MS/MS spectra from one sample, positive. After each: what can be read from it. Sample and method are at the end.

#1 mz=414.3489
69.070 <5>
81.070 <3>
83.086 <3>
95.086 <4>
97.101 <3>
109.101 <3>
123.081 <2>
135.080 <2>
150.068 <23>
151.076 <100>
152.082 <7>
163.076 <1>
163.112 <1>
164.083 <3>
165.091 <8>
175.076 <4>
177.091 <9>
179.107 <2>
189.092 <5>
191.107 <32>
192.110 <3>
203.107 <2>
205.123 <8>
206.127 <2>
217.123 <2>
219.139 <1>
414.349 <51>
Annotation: Unknown. tR 8.5 min.

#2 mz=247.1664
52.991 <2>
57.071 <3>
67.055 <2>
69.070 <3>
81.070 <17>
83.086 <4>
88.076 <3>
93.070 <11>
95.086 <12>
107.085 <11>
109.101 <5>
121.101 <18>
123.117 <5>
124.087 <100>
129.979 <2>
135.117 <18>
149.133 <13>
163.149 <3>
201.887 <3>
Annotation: Composition C12H19N6+; not identified further. Confidence 0.98. tR 8.3 min.
Peaks: 81.070 C6H9+ | 93.070 C7H9+ | 95.086 C7H11+ | 107.085 C8H11+ | 109.101 C8H13+ | 124.087 C6H10N3+

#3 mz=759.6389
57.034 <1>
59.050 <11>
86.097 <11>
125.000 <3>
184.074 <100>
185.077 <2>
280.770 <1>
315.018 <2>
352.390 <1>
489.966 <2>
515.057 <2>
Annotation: Lipid: SM 38:1;O2 (C43H87N2O6P, [M+H]+). Sum composition; the individual chains are not resolved. tR 8.7 min.
Peaks: 59.050 C3H7O+ | 86.097 C5H12N+ | 184.074 C5H15NO4P+

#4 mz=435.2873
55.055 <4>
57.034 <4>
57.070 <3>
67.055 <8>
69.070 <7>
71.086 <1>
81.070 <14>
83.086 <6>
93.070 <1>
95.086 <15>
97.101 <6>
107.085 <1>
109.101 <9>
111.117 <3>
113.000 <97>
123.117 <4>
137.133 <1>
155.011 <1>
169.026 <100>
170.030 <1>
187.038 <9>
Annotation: Likely formula C22H43O6P ([M+H]+, ion C22H44O6P+). Confidence 0.98. tR 8.7 min.
Peaks: 57.034 C3H5O+ | 67.055 C5H7+ | 69.070 C5H9+ | 81.070 C6H9+ | 83.086 C6H11+ | 95.086 C7H11+ | 97.101 C7H13+ | 109.101 C8H13+ | 113.000 CH6O4P+ | 123.117 C9H15+ | 169.026 C4H10O5P+ | 187.038 C4H12O6P+
Ranked candidates for C22H43O6P [M+H]+: CCCCCCCCC=CCCCCCCC=COCC(O)COP(=O)(O)OC (in silico) (0.15) | none of these (0.85)

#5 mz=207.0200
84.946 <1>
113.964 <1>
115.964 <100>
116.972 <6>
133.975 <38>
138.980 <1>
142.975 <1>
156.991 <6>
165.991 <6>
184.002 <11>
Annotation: Not annotated. tR 8.7 min.

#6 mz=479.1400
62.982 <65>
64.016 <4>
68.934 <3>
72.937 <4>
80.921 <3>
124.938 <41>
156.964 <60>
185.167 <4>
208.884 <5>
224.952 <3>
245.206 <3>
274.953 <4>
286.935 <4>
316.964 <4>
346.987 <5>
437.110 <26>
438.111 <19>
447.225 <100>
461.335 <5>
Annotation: Not annotated. tR 8.4 min.

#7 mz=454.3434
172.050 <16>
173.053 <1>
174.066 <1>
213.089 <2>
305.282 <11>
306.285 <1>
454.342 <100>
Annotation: Not annotated. tR 8.5 min.

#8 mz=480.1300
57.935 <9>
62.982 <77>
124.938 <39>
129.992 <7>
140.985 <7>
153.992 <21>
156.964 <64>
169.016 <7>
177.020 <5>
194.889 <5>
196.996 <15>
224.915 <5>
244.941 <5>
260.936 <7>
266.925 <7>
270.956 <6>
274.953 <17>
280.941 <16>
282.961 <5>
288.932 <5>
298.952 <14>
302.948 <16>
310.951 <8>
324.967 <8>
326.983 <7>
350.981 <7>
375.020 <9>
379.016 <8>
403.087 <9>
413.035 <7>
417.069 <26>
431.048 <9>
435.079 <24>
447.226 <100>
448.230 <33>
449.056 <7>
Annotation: Unknown. tR 8.3 min.

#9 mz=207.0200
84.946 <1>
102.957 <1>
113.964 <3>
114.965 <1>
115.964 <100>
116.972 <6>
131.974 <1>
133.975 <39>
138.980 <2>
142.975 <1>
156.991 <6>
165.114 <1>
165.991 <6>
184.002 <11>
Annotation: Unassigned. tR 9.2 min.

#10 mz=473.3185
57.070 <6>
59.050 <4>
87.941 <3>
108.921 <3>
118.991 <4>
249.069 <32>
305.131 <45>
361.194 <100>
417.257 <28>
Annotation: Likely formula C29H45O3P ([M+H]+, ion C29H46O3P+). Likely class: Benzene and substituted derivatives. Confidence 0.91. tR 9.1 min.
Peaks: 57.070 C4H9+ | 249.069 C13H14O3P+ | 305.131 C17H22O3P+ | 361.194 C21H30O3P+ | 417.257 C25H38O3P+
Ranked candidates for C29H45O3P [M+H]+: CC(C)(C)c1ccc(OP(C)(=O)Oc2ccc(C(C)(C)C)cc2C(C)(C)C)c(C(C)(C)C)c1 (0.25) | bis(2,4-ditert-butylphenyl) methyl phosphite, COP(Oc1ccc(C(C)(C)C)cc1C(C)(C)C)Oc1ccc(C(C)(C)C)cc1C(C)(C)C (0.14) | Cc1cc(C(C)(C)C)c(OP(O)Oc2ccc(C(C)(C)C)cc2C(C)(C)C)c(C(C)(C)C)c1 (0.11) | none of these (0.50)

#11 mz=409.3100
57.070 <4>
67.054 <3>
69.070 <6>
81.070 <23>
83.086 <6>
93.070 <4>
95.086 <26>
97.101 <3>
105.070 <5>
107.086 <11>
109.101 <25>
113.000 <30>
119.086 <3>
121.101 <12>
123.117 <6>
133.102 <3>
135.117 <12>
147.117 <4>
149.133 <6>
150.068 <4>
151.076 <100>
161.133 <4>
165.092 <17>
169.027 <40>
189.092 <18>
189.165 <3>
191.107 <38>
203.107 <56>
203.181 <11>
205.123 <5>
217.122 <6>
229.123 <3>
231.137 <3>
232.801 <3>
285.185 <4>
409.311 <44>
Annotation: Composition C28H41O2+; not identified further. Likely class: Prenol lipids. Confidence 0.99. tR 9.1 min.
Peaks: 57.070 C4H9+ | 69.070 C5H9+ | 81.070 C6H9+ | 83.086 C6H11+ | 93.070 C7H9+ | 95.086 C7H11+ | 105.070 C8H9+ | 107.086 C8H11+ | 109.101 C8H13+ | 121.101 C9H13+ | 123.117 C9H15+ | 135.117 C10H15+ | 149.133 C11H17+ | 151.076 C9H11O2+ | 165.092 C10H13O2+ | 189.092 C12H13O2+ | 191.107 C12H15O2+ | 203.107 C13H15O2+ | 205.123 C13H17O2+ | 217.122 C14H17O2+ | 409.311 C28H41O2+ precursor
Ranked candidates for C28H42O3 [M+H-H2O]+: 13'-Hydroxy-gamma-tocotrienol, CC(=CCCC(C)=CCCC(C)=CCCC1(C)CCc2cc(O)c(C)c(C)c2O1)CO (0.11) | none of these (0.89)

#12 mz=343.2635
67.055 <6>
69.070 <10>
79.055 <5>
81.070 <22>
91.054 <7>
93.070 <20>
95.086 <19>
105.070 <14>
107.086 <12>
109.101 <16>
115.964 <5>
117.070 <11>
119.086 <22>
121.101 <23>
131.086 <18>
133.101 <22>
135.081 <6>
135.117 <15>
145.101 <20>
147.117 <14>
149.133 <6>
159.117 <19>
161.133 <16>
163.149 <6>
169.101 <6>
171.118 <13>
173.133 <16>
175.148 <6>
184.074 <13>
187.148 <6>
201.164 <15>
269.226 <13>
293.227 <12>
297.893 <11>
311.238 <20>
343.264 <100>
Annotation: Level 4: C23H35O2+. tR 8.6 min.
Peaks: 67.055 C5H7+ | 69.070 C5H9+ | 79.055 C6H7+ | 81.070 C6H9+ | 91.054 C7H7+ | 93.070 C7H9+ | 95.086 C7H11+ | 105.070 C8H9+ | 107.086 C8H11+ | 109.101 C8H13+ | 117.070 C9H9+ | 119.086 C9H11+ | 121.101 C9H13+ | 131.086 C10H11+ | 133.101 C10H13+ | 135.081 C9H11O+ | 135.117 C10H15+ | 145.101 C11H13+ | 147.117 C11H15+ | 149.133 C11H17+ | 159.117 C12H15+ | 161.133 C12H17+ | 163.149 C12H19+ | 169.101 C13H13+ | 171.118 C13H15+ | 173.133 C13H17+ | 175.148 C13H19+ | 187.148 C14H19+ | 201.164 C15H21+ | 269.226 C20H29+ | 293.227 C22H29+ | 311.238 C22H31O+ | 343.264 C23H35O2+ precursor

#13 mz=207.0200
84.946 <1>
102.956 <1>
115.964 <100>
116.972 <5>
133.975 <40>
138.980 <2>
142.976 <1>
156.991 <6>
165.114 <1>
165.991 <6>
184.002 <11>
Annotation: Unassigned. tR 9.7 min.

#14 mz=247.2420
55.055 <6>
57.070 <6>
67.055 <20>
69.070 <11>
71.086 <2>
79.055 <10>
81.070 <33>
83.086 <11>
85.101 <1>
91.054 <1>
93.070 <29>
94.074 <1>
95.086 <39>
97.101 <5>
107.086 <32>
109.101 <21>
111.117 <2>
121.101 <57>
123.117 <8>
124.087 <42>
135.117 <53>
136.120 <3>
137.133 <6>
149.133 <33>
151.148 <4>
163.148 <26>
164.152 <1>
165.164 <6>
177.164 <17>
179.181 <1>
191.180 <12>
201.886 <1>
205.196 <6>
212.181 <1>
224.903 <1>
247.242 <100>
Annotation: Composition C18H31+; not identified further. Confidence 1.00. tR 8.4 min.
Peaks: 55.055 C4H7+ | 57.070 C4H9+ | 67.055 C5H7+ | 69.070 C5H9+ | 79.055 C6H7+ | 81.070 C6H9+ | 83.086 C6H11+ | 93.070 C7H9+ | 95.086 C7H11+ | 97.101 C7H13+ | 107.086 C8H11+ | 109.101 C8H13+ | 121.101 C9H13+ | 123.117 C9H15+ | 135.117 C10H15+ | 137.133 C10H17+ | 149.133 C11H17+ | 151.148 C11H19+ | 163.148 C12H19+ | 165.164 C12H21+ | 177.164 C13H21+ | 191.180 C14H23+ | 205.196 C15H25+ | 247.242 C18H31+ precursor

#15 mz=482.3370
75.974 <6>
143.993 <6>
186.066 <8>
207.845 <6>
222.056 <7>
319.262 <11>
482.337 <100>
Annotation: No annotation. tR 8.5 min.

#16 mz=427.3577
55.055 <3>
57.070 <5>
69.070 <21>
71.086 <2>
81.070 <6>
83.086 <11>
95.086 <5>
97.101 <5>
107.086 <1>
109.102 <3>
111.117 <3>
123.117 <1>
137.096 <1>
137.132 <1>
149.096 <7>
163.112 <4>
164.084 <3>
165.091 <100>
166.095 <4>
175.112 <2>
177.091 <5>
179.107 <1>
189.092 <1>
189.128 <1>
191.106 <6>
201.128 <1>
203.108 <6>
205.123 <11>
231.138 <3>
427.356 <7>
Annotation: Composition C29H47O2+; not identified further. Likely class: Prenol lipids. Confidence 0.99. tR 8.7 min.
Peaks: 57.070 C4H9+ | 69.070 C5H9+ | 81.070 C6H9+ | 83.086 C6H11+ | 95.086 C7H11+ | 97.101 C7H13+ | 149.096 C10H13O+ | 163.112 C11H15O+ | 165.091 C10H13O2+ | 177.091 C11H13O2+ | 191.106 C12H15O2+ | 203.108 C13H15O2+ | 205.123 C13H17O2+ | 427.356 C29H47O2+ precursor

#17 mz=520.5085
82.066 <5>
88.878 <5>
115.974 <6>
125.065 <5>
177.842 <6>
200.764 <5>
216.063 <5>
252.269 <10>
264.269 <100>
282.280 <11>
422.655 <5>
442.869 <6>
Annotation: Cer 18:1;O2/16:0, C34H67NO3, [M+H-H2O]+; ceramide by its class-specific fragments. Double-bond positions are not determined. tR 10.5 min.
Peaks: 82.066 C5H8N+ | 252.269 C17H34N+ | 264.269 C18H34N+ | 282.280 C18H36NO+

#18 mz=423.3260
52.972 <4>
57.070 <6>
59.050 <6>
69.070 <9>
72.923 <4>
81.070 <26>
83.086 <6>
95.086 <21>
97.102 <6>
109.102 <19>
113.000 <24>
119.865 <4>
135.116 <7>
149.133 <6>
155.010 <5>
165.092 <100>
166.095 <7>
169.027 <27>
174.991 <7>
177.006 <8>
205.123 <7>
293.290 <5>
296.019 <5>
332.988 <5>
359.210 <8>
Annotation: Composition C29H43O2+; not identified further. Likely class: Prenol lipids. Confidence 0.99. tR 8.9 min.
Peaks: 57.070 C4H9+ | 59.050 C3H7O+ | 69.070 C5H9+ | 81.070 C6H9+ | 83.086 C6H11+ | 95.086 C7H11+ | 97.102 C7H13+ | 109.102 C8H13+ | 135.116 C10H15+ | 149.133 C11H17+ | 165.092 C10H13O2+ | 205.123 C13H17O2+
Ranked candidates: Vatiquinone, CC(C)=CCCC(C)=CCCC(C)=CCCC(C)(O)CCC1=C(C)C(=O)C(C)=C(C)C1=O as [M+H-H2O]+ (0.30) | CC(C)=CCCC(C)=CC=CC(C)=CCCC1(C)CCc2c(C)c(O)c(C)c(C)c2O1 as [M+H]+ (0.13) | CC(C=CC1C(C)CCCC1(C)C)=CC=CC1(C)CCc2c(C)c(O)c(C)c(C)c2O1 as [M+H]+ (0.05) | none of these (0.52)

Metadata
Source: Mus musculus
MS platform: Q Exactive
Sample metadata: material: caecum; method: reverse phase C18, positive ESI, Q Exactive; extract: methanol-water (1:1)
Data set: ABX 3D Mouse Plates 1-16
Tags: 3DMouse
MassIVE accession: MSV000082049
